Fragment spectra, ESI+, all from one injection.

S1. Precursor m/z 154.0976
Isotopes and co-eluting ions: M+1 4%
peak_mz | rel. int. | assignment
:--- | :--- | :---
60.0447 | 4 | C2H6NO+
95.0605 | 55 | C5H7N2+
107.0605 | 2 | 
136.0874 | 2 | 
154.0977 | 100 | precursor
Call: Likely formula C7H11N3O ([M+H]+, ion C7H12N3O+). RT 464 s. CE 30.
Ranked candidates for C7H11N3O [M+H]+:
4,5,6,7-tetrahydro-3H-imidazo[4,5-c]pyridin-6-ylmethanol, OCC1Cc2nc[nH]c2CN1, p=0.38
OCN1CCc2nc[nH]c2C1 (in silico), p=0.07
not listed, p=0.55

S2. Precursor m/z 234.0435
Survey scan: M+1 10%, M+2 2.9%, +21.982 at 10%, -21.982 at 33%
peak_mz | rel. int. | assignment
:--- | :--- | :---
88.0394 | 20 | C3H6NO2+
112.0216 | 23 | C5H6NS+
126.0375 | 23 | C6H8NS+
128.0169 | 20 | C5H6NOS+
147.0112 | 45 | C5H7O3S+
154.0323 | 100 | C7H8NOS+
156.0114 | 18 | C6H6NO2S+
170.0271 | 23 | C7H8NO2S+
198.0222 | 71 | C8H8NO3S+
234.0427 | 83 | precursor
Call: The ion is C8H12NO5S+. RT 467 s. CE 30.

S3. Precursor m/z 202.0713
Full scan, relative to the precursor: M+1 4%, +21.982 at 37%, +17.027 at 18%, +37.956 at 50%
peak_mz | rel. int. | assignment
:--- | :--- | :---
65.0058 | 5 | 
70.0653 | 50 | C4H8N+
93.0700 | 12 | C7H9+
114.0551 | 43 | C5H8NO2+
121.1012 | 5 | 
138.0551 | 26 | C7H8NO2+
138.1279 | 29 | 
156.0656 | 100 | C7H10NO3+
184.0606 | 35 | C8H10NO4+
202.0714 | 21 | precursor
Call: Likely formula C8H11NO5 ([M+H]+, ion C8H12NO5+). Class: Carboxylic acids and derivatives. RT 468 s. CE 30.
Ranked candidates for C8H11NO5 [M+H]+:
1-(2-carboxyacetyl)pyrrolidine-2-carboxylic acid, O=C(O)CC(=O)N1CCCC1C(=O)O, p=0.22
not listed, p=0.78

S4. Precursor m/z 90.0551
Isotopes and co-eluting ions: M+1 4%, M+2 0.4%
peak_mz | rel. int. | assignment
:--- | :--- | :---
61.0287 | 10 | C2H5O2+
72.0445 | 64 | C3H6NO+
73.0286 | 5 | C3H5O2+
90.0551 | 100 | precursor
Call: Likely formula C3H7NO2 ([M+H]+, ion C3H8NO2+). RT 476 s. CE 30.
Ranked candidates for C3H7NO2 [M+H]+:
beta-Alanine, NCCC(=O)O, p=0.12
not listed, p=0.88

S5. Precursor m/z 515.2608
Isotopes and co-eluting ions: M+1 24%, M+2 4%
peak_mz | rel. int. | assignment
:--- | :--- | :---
130.0501 | 8 | C5H8NO3+
161.1324 | 8 | C12H17+
172.1119 | 5 | C12H14N+
189.1277 | 7 | C13H17O+
206.1543 | 5 | C13H20NO+
207.0654 | 21 | C11H11O4+
318.1703 | 15 | C18H24NO4+
335.1969 | 63 | C18H27N2O4+
353.2073 | 37 | C18H29N2O5+
515.2605 | 100 | precursor
Call: Best ion formula, uncertain: C24H39N2O10+. RT 479 s. CE 30.

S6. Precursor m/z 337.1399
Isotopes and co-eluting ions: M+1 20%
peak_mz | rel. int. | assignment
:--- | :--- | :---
147.1126 | 1 | 
191.0341 | 11 | C10H7O4+
216.1482 | 1 | 
242.1055 | 3 | 
260.1156 | 3 | 
273.1227 | 1 | 
291.1340 | 1 | 
301.1186 | 13 | C16H17N2O4+
319.1291 | 65 | C16H19N2O5+
337.1397 | 100 | precursor
Call: Likely formula C16H20N2O6 ([M+H]+, ion C16H21N2O6+). RT 481 s. CE 30.

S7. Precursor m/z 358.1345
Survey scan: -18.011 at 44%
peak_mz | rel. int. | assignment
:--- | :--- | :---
85.0285 | 100 | C4H5O2+
97.0285 | 90 | C5H5O2+
113.0234 | 22 | C5H5O3+
127.0391 | 91 | C6H7O3+
145.0497 | 88 | C6H9O4+
241.0712 | 47 | C11H13O6+
257.0660 | 41 | C11H13O7+
259.0813 | 27 | C11H15O7+
287.0766 | 38 | C12H15O8+
305.0871 | 46 | C12H17O9+
Call: Likely formula C12H20O11 ([M+NH4]+, ion C12H24NO11+). RT 496 s. CE 30.

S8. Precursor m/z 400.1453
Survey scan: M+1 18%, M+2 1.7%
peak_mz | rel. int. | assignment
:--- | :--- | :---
55.0182 | 2 | 
69.0337 | 6 | C4H5O+
76.0394 | 100 | C2H6NO2+
85.0285 | 47 | C4H5O2+
97.0285 | 12 | C5H5O2+
99.0441 | 3 | 
109.0286 | 2 | 
127.0391 | 43 | C6H7O3+
145.0496 | 43 | C6H9O4+
163.0599 | 8 | C6H11O5+
Call: Likely formula C14H25NO12 ([M+H]+, ion C14H26NO12+). RT 499 s. CE 30.

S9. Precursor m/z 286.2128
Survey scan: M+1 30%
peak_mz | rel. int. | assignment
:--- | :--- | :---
72.0809 | 44 | C4H10N+
124.1121 | 2 | C8H14N+
126.1276 | 3 | C8H16N+
131.1290 | 2 | 
170.1180 | 3 | C9H16NO2+
198.1132 | 3 | C10H16NO3+
200.1279 | 2 | C10H18NO3+
215.1392 | 15 | C10H19N2O3+
269.1863 | 53 | C14H25N2O3+
286.2127 | 100 | precursor
Call: Likely formula C14H27N3O3 ([M+H]+, ion C14H28N3O3+). RT 516 s. CE 30.

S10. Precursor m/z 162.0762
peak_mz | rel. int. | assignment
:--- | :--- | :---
60.0447 | 18 | C2H6NO+
72.0445 | 31 | C3H6NO+
84.0446 | 29 | C4H6NO+
85.0285 | 17 | C4H5O2+
97.0286 | 55 | C5H5O2+
98.0602 | 14 | C5H8NO+
115.0391 | 18 | C5H7O3+
127.0391 | 17 | C6H7O3+
144.0657 | 54 | C6H10NO3+
162.0761 | 100 | precursor
Call: [M+H-H2O]+ of Glucosamine (C6H13NO5); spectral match. NC1C(O)OC(CO)C(O)C1O Alternative with the same formula: 2-amino-3,4,5,6-tetrahydroxyhexanal (NC(C=O)C(O)C(O)C(O)CO). (Organooxygen compounds). RT 524 s. CE 30.

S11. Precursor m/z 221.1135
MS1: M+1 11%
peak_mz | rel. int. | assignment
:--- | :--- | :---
74.0601 | 57 | C3H8NO+
84.0445 | 23 | C4H6NO+
92.0707 | 100 | C3H10NO2+
130.0500 | 14 | C5H8NO3+
157.0972 | 9 | C7H13N2O2+
158.0813 | 15 | 
186.0762 | 5 | 
203.1028 | 63 | C8H15N2O4+
204.0870 | 16 | 
221.1134 | 11 | precursor
Call: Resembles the [M+H]+ spectrum of Glu-Thr (CC(O)C(NC(=O)C(N)CCC(=O)O)C(=O)O, m/z 249.1081); the precursor differs by -CO. Likely C8H16N2O5, observed as [M+H]+. Treat the relationship as a lead only. RT 527 s. CE 30.

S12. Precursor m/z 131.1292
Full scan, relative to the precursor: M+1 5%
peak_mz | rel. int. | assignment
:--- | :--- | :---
60.0559 | 41 | 
72.0809 | 100 | C4H10N+
97.0763 | 6 | 
114.1028 | 30 | C5H12N3+
131.1292 | 16 | precursor
Call: The ion is C5H15N4+. Class: Organonitrogen compounds. May be an in-source fragment. RT 532 s. CE 30.

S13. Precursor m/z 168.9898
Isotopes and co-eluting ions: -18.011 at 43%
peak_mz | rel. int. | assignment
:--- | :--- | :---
98.9843 | 28 | H4O4P+
122.9843 | 30 | C2H4O4P+
140.9949 | 6 | C2H6O5P+
150.9792 | 100 | C3H4O5P+
152.0710 | 2 | 
168.9898 | 25 | precursor
Call: Likely formula C3H5O6P ([M+H]+, ion C3H6O6P+). RT 539 s. CE 30.
Ranked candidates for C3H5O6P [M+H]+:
Phosphoenolpyruvate, C=C(OP(=O)(O)O)C(=O)O, p=0.30
O=CC(C=O)OP(=O)(O)O (in silico), p=0.06
O=C(CO)C(=O)P(=O)(O)O (in silico), p=0.04
Phosphonopyruvate, O=C(O)C(=O)CP(=O)(O)O, p=0.04
not listed, p=0.56

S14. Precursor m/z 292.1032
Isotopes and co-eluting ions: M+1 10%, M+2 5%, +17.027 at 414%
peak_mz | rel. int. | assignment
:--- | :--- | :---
84.0445 | 12 | C4H6NO+
97.0285 | 33 | C5H5O2+
130.0500 | 19 | C5H8NO3+
148.0605 | 35 | C5H10NO4+
160.0605 | 13 | 
208.0606 | 15 | C10H10NO4+
226.0711 | 58 | C10H12NO5+
246.0975 | 22 | C10H16NO6+
274.0920 | 65 | C11H16NO7+
292.1028 | 100 | precursor
Call: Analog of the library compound (O=CC(NC(CCC(=O)O)C(=O)O)C(O)C(O)C(O)CO); mass difference -18.0106, -H2O. That gives C11H18NO8+. The link is tentative. RT 554 s. CE 30.

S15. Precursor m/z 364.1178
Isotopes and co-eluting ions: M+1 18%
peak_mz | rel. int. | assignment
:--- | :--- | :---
168.0657 | 24 | C8H10NO3+
186.0764 | 100 | C8H12NO4+
217.0645 | 25 | C8H13N2O3S+
218.0485 | 33 | C8H12NO4S+
243.0801 | 39 | C10H15N2O3S+
244.0641 | 60 | C10H14NO4S+
289.0857 | 20 | C11H17N2O5S+
329.0806 | 24 | C13H17N2O6S+
346.1069 | 19 | C13H20N3O6S+
364.1175 | 31 | precursor
Call: Likely formula C13H21N3O7S ([M+H]+, ion C13H22N3O7S+). RT 557 s. CE 30.

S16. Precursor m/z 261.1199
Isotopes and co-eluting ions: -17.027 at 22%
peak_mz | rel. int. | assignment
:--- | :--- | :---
84.0446 | 53 | C4H6NO+
102.0915 | 35 | C5H12NO+
114.0552 | 40 | C5H8NO2+
133.0609 | 33 | C4H9N2O3+
142.0862 | 30 | C7H12NO2+
160.0972 | 27 | C7H14NO3+
226.0820 | 45 | C9H12N3O4+
227.0665 | 79 | 
243.1091 | 100 | C9H15N4O4+
244.0931 | 63 | C9H14N3O5+
Call: Likely formula C9H16N4O5 ([M+H]+, ion C9H17N4O5+). Class: Carboxylic acids and derivatives. RT 563 s. CE 30.
Ranked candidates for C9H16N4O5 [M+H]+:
Asn-Gln, NC(=O)CCC(NC(=O)C(N)CC(N)=O)C(=O)O, p=0.11
Glutaminyl-asparagine, NC(=O)CCC(N)C(=O)NC(CC(N)=O)C(=O)O, p=0.06
not listed, p=0.83

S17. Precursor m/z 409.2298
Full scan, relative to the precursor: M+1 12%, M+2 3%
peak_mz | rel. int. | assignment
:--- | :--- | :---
60.0559 | 7 | 
70.0653 | 39 | C4H8N+
72.0809 | 10 | C4H10N+
112.0870 | 23 | C5H10N3+
114.0920 | 13 | C6H12NO+
114.1030 | 46 | C5H12N3+
173.1400 | 55 | C7H17N4O+
188.1283 | 22 | C9H18NO3+
211.1555 | 62 | C10H19N4O+
409.2298 | 100 | precursor
Call: Level 4: C16H32N4O8 | [M+H]+. RT 574 s. CE 30.

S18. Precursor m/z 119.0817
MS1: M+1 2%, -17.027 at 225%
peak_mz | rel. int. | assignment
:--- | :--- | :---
56.0498 | 64 | C3H6N+
59.0687 | 2 | 
59.0735 | 2 | 
60.0767 | 3 | 
91.0545 | 12 | 
95.0491 | 2 | 
96.0527 | 2 | 
98.1185 | 2 | 
102.0551 | 100 | C4H8NO2+
Call: The ion is C4H11N2O2+. Class: Carboxylic acids and derivatives. RT 579 s. CE 30.
Ranked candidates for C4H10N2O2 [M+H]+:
N-(2-Aminoethyl)glycine, NCCNCC(=O)O, p=0.18
2,4-Diaminobutyric acid, NCCC(N)C(=O)O, p=0.13
not listed, p=0.69

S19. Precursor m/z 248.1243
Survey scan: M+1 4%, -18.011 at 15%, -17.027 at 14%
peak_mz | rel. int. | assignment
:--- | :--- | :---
56.0498 | 53 | C3H6N+
102.0551 | 46 | C4H8NO2+
119.0817 | 100 | C4H11N2O2+
130.0500 | 29 | C5H8NO3+
173.0920 | 11 | C7H13N2O3+
185.0923 | 27 | C8H13N2O3+
214.0712 | 30 | 
230.1139 | 47 | C9H16N3O4+
231.0977 | 44 | C9H15N2O5+
248.1242 | 13 | precursor
Call: Likely formula C9H17N3O5 ([M+H]+, ion C9H18N3O5+). Class: Carboxylic acids and derivatives. RT 584 s. CE 30.

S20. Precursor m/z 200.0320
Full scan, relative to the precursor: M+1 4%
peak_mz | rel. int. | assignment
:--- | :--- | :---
56.0498 | 12 | C3H6N+
74.0238 | 8 | C2H4NO2+
74.0601 | 14 | C3H8NO+
84.0444 | 4 | C4H6NO+
102.0551 | 100 | C4H8NO2+
141.0008 | 2 | 
200.0325 | 7 | precursor
Call: The ion is C4H11NO6P+. Class: Carboxylic acids and derivatives. RT 585 s. CE 30.

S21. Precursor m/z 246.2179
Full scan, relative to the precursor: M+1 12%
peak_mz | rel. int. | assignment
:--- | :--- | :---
72.0809 | 100 | C4H10N+
98.0966 | 28 | C6H12N+
102.0550 | 10 | C4H8NO2+
114.0550 | 16 | C5H8NO2+
126.1278 | 79 | C8H16N+
143.1545 | 26 | C8H19N2+
158.1177 | 84 | C8H16NO2+
174.0763 | 18 | 
228.0866 | 9 | 
246.2177 | 89 | precursor
Call: Likely formula C12H27N3O2 ([M+H]+, ion C12H28N3O2+). RT 589 s. CE 30.

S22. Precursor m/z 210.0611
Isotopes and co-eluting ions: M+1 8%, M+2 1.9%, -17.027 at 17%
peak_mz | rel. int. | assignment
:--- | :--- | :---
84.0444 | 3 | 
95.0492 | 8 | 
129.0183 | 100 | C5H5O4+
139.0029 | 18 | 
141.0006 | 21 | 
147.0290 | 59 | C5H7O5+
157.0133 | 50 | C6H5O5+
175.0241 | 36 | C6H7O6+
193.0347 | 7 | C6H9O7+
210.0587 | 11 | precursor
Call: C6H8O7, seen as [M+NH4]+. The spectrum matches Citric acid, O=C(O)CC(O)(CC(=O)O)C(=O)O (MSI level 2). RT 591 s. CE 30.

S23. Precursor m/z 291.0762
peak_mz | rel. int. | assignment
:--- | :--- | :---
124.0508 | 23 | C5H6N3O+
127.0502 | 14 | C5H7N2O2+
132.0115 | 17 | C4H6NO2S+
170.0562 | 100 | C6H8N3O3+
185.0382 | 57 | C7H9N2O2S+
230.0594 | 32 | C8H12N3O3S+
231.0435 | 60 | C8H11N2O4S+
248.0702 | 94 | C8H14N3O4S+
274.0491 | 25 | C9H12N3O5S+
291.0758 | 66 | precursor
Call: Likely formula C9H14N4O5S ([M+H]+, ion C9H15N4O5S+). RT 608 s. CE 30.

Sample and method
Source: Arabidopsis thaliana
MS platform: Thermo Q Exactive HF hybrid Orbitrap
Method: HILIC amide, positive mode
Material: plant tissue
Dataset: Arabidopsis Nit1 knockout metabolomics
